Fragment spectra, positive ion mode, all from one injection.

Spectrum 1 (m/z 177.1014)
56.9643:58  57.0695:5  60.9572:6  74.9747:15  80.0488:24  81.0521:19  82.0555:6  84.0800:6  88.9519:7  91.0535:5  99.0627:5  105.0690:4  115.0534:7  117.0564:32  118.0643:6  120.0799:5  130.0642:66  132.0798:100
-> Ion formula C10H13N2O+; adduct and structure open. Retention 3.5 min.
Ranked candidates for C10H12N2O [M+H]+: 0.11 N-Formylnornicotine, O=CN1CCCC1c1cccnc1; 0.89 not listed
Annotated peaks: 57.0695 = C4H9+; 80.0488 = C5H6N+ (C5H7NO lost); 84.0800 = C5H10N+ (C5H3NO lost); 91.0535 = C7H7+ (C3H6N2O lost); 105.0690 = C8H9+ (C2H4N2O lost); 115.0534 = C9H7+ (CH6N2O lost); 117.0564 = C8H7N+•; 118.0643 = C8H8N+ (C2H5NO lost); 120.0799 = C8H10N+ (C2H3NO lost); 130.0642 = C9H8N+ (CH5NO lost); 132.0798 = C9H10N+ (CH3NO lost)

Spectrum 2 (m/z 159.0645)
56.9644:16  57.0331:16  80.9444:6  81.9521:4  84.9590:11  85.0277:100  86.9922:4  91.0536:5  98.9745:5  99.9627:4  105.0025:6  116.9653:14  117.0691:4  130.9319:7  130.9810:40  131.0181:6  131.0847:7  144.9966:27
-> C7H11O4+; most likely C7H10O4 as [M+H]+. No structure assigned. Retention 3.6 min.
Annotated peaks: 57.0331 = C3H5O+; 85.0277 = C4H5O2+ (C3H6O2 lost)

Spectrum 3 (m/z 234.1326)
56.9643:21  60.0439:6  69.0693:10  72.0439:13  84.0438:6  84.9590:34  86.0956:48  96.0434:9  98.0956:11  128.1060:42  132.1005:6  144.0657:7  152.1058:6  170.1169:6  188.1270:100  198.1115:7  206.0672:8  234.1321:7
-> C10H20NO5+; most likely C10H19NO5 as [M+H]+. No structure assigned. Class: Carboxylic acids and derivatives. Retention 3.7 min.
Annotated peaks: 60.0439 = C2H6NO+; 69.0693 = C5H9+; 72.0439 = C3H6NO+; 84.0438 = C4H6NO+; 86.0956 = C5H12N+; 96.0434 = C5H6NO+; 98.0956 = C6H12N+; 128.1060 = C7H14NO+; 132.1005 = C6H14NO2+; 152.1058 = C9H14NO+ (CH6O4 lost); 170.1169 = C9H16NO2+ (CH2O2 + H2O lost); 188.1270 = C9H18NO3+ (CH2O2 lost); 198.1115 = C10H16NO3+ (2 H2O lost); 234.1321 = C10H20NO5+ (precursor)

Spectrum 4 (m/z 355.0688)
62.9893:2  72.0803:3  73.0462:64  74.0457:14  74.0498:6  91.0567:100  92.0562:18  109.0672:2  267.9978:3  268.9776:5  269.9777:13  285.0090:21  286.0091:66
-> Not annotated. Retention 3.7 min.

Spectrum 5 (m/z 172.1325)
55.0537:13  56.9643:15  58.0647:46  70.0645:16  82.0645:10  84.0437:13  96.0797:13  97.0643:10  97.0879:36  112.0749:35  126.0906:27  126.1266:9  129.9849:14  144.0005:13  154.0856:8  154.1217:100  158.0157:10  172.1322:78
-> Ion formula C9H18NO2+; adduct and structure open. Retention 3.9 min.
Annotated peaks: 55.0537 = C4H7+; 58.0647 = C3H8N+; 70.0645 = C4H8N+; 82.0645 = C5H8N+ (C4H10O2 lost); 84.0437 = C4H6NO+ (C5H12O lost); 96.0797 = C6H10N+ (C3H8O2 lost); 97.0643 = C6H9O+ (C3H9NO lost); 112.0749 = C6H10NO+ (C3H8O lost); 126.0906 = C7H12NO+ (C2H6O lost); 126.1266 = C8H16N+ (CH2O2 lost); 154.1217 = C9H16NO+ (H2O lost); 172.1322 = C9H18NO2+ (precursor)

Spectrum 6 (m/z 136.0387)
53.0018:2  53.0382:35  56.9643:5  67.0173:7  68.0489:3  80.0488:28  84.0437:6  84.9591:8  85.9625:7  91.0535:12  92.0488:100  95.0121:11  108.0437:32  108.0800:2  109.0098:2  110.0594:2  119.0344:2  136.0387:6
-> Ion formula C7H6NO2+; adduct and structure open. Retention 4.0 min.
Ranked candidates for C7H7NO3 [M+H-H2O]+: 0.10 1-methyl-4-oxopyridine-3-carboxylic acid, Cn1ccc(=O)c(C(=O)O)c1; 0.90 not listed
Annotated peaks: 53.0382 = C4H5+ (C3HNO2 lost); 67.0173 = C4H3O+ (C3H3NO lost); 80.0488 = C5H6N+ (C2O2 lost); 92.0488 = C6H6N+ (CO2 lost); 95.0121 = C5H3O2+ (C2H3N lost); 108.0437 = C6H6NO+ (CO lost); 136.0387 = C7H6NO2+ (precursor)

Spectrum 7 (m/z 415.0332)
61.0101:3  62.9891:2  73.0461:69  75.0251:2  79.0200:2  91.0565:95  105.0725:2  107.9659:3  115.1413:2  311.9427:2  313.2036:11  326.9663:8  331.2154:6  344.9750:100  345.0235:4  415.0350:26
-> No confident match or formula. Retention 4.0 min.

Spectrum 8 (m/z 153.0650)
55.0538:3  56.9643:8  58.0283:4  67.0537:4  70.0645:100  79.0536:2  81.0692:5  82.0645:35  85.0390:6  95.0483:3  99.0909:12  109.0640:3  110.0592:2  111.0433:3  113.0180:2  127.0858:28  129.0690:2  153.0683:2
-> Ion formula C7H9N2O2+; adduct and structure open. Retention 4.2 min.
Annotated peaks: 58.0283 = C2H4NO+ (C5H5NO lost); 67.0537 = C5H7+ (C2H2N2O2 lost); 70.0645 = C4H8N+ (C3HNO2 lost); 81.0692 = C6H9+ (CN2O2 lost); 82.0645 = C5H8N+ (C2HNO2 lost); 85.0390 = C3H5N2O+ (C4H4O lost)

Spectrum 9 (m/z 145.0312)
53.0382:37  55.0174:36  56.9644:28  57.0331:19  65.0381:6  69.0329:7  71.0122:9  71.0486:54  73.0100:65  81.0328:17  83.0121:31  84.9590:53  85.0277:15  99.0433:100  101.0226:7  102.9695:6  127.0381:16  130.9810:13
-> Ion formula C6H9O2S+; adduct and structure open. Another ion of the same compound would help confirm this. Retention 4.2 min.
Annotated peaks: 53.0382 = C4H5+ (C2H4O2S lost); 55.0174 = C3H3O+ (C3H6OS lost); 57.0331 = C3H5O+ (C3H4OS lost); 65.0381 = C5H5+ (CH4O2S lost); 69.0329 = C4H5O+ (C2H4OS lost); 71.0122 = C3H3O2+ (C3H6S lost); 71.0486 = C4H7O+ (C2H2OS lost); 73.0100 = C3H5S+ (C3H4O2 lost); 81.0328 = C5H5O+ (CH4OS lost); 83.0121 = C4H3O2+ (C2H6S lost); 85.0277 = C4H5O2+ (C2H4S lost); 99.0433 = C5H7O2+ (CH2S lost)

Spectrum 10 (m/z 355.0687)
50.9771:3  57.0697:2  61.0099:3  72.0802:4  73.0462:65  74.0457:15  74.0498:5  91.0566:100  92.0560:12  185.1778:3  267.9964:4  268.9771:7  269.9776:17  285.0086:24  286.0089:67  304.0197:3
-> Unassigned. Retention 4.3 min.

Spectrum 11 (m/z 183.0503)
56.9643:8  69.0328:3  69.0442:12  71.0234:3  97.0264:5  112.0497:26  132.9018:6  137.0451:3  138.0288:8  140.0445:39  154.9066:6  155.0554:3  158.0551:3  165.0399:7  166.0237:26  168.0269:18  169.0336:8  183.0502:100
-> C6H7N4O3+; most likely C6H6N4O3 as [M+H]+. No structure assigned. Retention 4.3 min.
Ranked candidates for C6H6N4O3 [M+H]+: 0.46 7-Methyluric acid, Cn1c(=O)[nH]c2[nH]c(=O)[nH]c(=O)c21; 0.11 8-methoxy-3,7-dihydropurine-2,6-dione, COc1nc2[nH]c(=O)[nH]c(=O)c2[nH]1; 0.04 7-methoxy-3H-purine-2,6-dione, COn1cnc2[nH]c(=O)[nH]c(=O)c21; 0.04 2-methoxy-7,9-dihydro-1H-purine-6,8-dione, COc1nc2[nH]c(=O)[nH]c2c(=O)[nH]1; 0.03 COc1[nH]c(=O)nc2[nH]c(=O)[nH]c12 (in silico); 0.32 not listed
Annotated peaks: 69.0328 = C4H5O+; 69.0442 = C3H5N2+; 71.0234 = C2H3N2O+; 97.0264 = C3H3N3O+•; 112.0497 = C4H6N3O+ (C2HNO2 lost); 137.0451 = C5H5N4O+ (CH2O2 lost); 138.0288 = C5H4N3O2+ (CH3NO lost); 140.0445 = C5H6N3O2+ (HNCO lost); 155.0554 = C5H7N4O2+ (CO lost); 165.0399 = C6H5N4O2+ (H2O lost); 166.0237 = C6H4N3O3+ (NH3 lost); 168.0269 = C5H4N4O3+•; 169.0336 = C5H5N4O3+ (CH2 lost); 183.0502 = C6H7N4O3+ (precursor)

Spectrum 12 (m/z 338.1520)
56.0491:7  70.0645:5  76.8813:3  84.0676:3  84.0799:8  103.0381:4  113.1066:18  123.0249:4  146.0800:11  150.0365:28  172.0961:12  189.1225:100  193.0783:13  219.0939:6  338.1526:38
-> C16H24N3O3S+; most likely C16H23N3O3S as [M+H]+. No structure assigned. Retention 4.7 min.
Annotated peaks: 56.0491 = C3H6N+; 70.0645 = C4H8N+; 84.0799 = C5H10N+; 103.0381 = C4H7O3+; 113.1066 = C6H13N2+; 146.0800 = C6H12NO3+; 150.0365 = C8H8NS+; 172.0961 = C8H14NO3+; 189.1225 = C8H17N2O3+; 193.0783 = C10H13N2S+; 219.0939 = C12H15N2S+; 338.1526 = C16H24N3O3S+ (precursor)

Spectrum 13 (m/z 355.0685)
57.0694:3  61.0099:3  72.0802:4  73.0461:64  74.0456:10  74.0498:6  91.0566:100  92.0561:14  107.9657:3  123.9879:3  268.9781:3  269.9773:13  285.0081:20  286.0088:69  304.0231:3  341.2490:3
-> Unknown. Retention 4.9 min.

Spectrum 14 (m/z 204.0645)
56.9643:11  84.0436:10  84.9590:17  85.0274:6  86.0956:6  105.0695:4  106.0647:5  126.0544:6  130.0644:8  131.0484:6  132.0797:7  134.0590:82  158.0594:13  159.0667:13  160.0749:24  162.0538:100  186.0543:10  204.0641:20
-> Ion formula C11H10NO3+; adduct and structure open. Retention 4.9 min.
Annotated peaks: 84.0436 = C4H6NO+; 85.0274 = C4H5O2+; 105.0695 = C8H9+ (C3HNO3 lost); 106.0647 = C7H8N+ (C4H2O3 lost); 130.0644 = C9H8N+ (C2H2O3 lost); 131.0484 = C9H7O+ (C2H3NO2 lost); 132.0797 = C9H10N+ (C2O3 lost); 134.0590 = C8H8NO+ (C3H2O2 lost); 158.0594 = C10H8NO+ (CH2O2 lost); 159.0667 = C10H9NO+•; 160.0749 = C10H10NO+ (CO2 lost); 162.0538 = C9H8NO2+ (C2H2O lost); 186.0543 = C11H8NO2+ (H2O lost); 204.0641 = C11H10NO3+ (precursor)

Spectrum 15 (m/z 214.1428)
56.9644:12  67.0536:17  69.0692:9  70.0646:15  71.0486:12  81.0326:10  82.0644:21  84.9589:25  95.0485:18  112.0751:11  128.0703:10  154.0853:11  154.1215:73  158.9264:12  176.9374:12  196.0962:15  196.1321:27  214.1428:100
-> Ion formula C11H20NO3+; adduct and structure open. Retention 5.0 min.
Annotated peaks: 67.0536 = C5H7+; 69.0692 = C5H9+; 70.0646 = C4H8N+; 71.0486 = C4H7O+; 81.0326 = C5H5O+; 82.0644 = C5H8N+; 95.0485 = C6H7O+; 112.0751 = C6H10NO+; 128.0703 = C6H10NO2+ (C5H10O lost); 154.0853 = C8H12NO2+ (C3H8O lost); 154.1215 = C9H16NO+ (C2H4O2 lost); 196.1321 = C11H18NO2+ (H2O lost); 214.1428 = C11H20NO3+ (precursor)

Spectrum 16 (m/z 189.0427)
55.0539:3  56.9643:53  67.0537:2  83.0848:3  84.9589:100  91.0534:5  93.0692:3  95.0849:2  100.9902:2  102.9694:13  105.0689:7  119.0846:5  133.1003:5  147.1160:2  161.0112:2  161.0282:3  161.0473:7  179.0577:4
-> Unassigned. Retention 5.1 min.

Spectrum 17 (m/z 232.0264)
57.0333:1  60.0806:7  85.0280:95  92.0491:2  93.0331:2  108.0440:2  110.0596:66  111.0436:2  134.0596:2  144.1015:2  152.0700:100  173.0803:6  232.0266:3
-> Tentative: Paracetamol sulfate (C8H9NO5S, [M+H]+), c1cc(OS(=O)(=O)O)ccc1NC(C)=O, or a close isomer. Compound class: Organic acids and derivatives / Organic sulfuric acids and derivatives. Retention 5.1 min.
Annotated peaks: 92.0491 = C6H6N+; 93.0331 = C6H5O+; 108.0440 = C6H6NO+; 110.0596 = C6H8NO+; 111.0436 = C6H7O2+; 134.0596 = C8H8NO+ (H2O4S lost); 152.0700 = C8H10NO2+ (SO3 lost); 232.0266 = C8H10NO5S+ (precursor)

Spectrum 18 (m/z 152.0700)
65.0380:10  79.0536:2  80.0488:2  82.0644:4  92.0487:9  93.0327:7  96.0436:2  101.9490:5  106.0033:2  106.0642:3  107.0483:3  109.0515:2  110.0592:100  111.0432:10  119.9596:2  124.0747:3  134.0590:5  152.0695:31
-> [M+H]+ of Acetaminophen (C8H9NO2); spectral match. CC(=O)Nc1ccc(O)cc1 Could also be 2-Acetamidophenol (CC(=O)Nc1ccccc1O). Belongs to Benzenoids > Phenols. Co-elutes with scan 17, which gives this ion as a fragment: possibly formed in the source. Retention 5.1 min.
Annotated peaks: 65.0380 = C5H5+ (C3H5NO2 lost); 82.0644 = C5H8N+ (C3H2O2 lost); 92.0487 = C6H6N+ (C2H4O2 lost); 93.0327 = C6H5O+ (C2H5NO lost); 110.0592 = C6H8NO+ (C2H2O lost); 111.0432 = C6H7O2+ (C2H3N lost); 134.0590 = C8H8NO+ (H2O lost); 152.0695 = C8H10NO2+ (precursor)

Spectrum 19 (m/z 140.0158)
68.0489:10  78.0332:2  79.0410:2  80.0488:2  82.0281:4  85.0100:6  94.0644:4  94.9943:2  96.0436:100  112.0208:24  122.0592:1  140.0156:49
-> Ion formula C6H6NOS+; adduct and structure open. Retention 5.3 min.
Annotated peaks: 68.0489 = C4H6N+ (C2OS lost); 85.0100 = C4H5S+ (C2HNO lost); 96.0436 = C5H6NO+ (CS lost); 112.0208 = C5H6NS+ (CO lost); 140.0156 = C6H6NOS+ (precursor)

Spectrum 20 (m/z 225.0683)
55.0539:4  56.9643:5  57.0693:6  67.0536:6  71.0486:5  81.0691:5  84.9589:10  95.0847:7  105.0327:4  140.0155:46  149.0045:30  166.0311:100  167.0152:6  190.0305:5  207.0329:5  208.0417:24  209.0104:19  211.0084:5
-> Best ion formula, uncertain: C10H13N2O2S+. Retention 5.3 min.
Annotated peaks: 57.0693 = C4H9+; 67.0536 = C5H7+; 71.0486 = C4H7O+; 81.0691 = C6H9+; 95.0847 = C7H11+; 140.0155 = C6H6NOS+ (C4H7NO lost); 149.0045 = C8H5OS+ (C2H8N2O lost); 166.0311 = C8H8NOS+ (C2H5NO lost); 167.0152 = C8H7O2S+ (C2H6N2 lost); 190.0305 = C10H8NOS+ (H2O + NH3 lost); 208.0417 = C10H10NO2S+ (NH3 lost)

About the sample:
Organism or sample type: Homo sapiens
Acquired on: Orbitrap Fusion Lumos
Preparation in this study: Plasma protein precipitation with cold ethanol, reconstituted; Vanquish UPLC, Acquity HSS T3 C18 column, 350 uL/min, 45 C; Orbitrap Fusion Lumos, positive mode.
Sample metadata: extract: cold ethanol protein precipitation; group: suite 2 material A; method: C18 HSS T3, positive mode; material: plasma (NIST RM 8231 suite)
Title: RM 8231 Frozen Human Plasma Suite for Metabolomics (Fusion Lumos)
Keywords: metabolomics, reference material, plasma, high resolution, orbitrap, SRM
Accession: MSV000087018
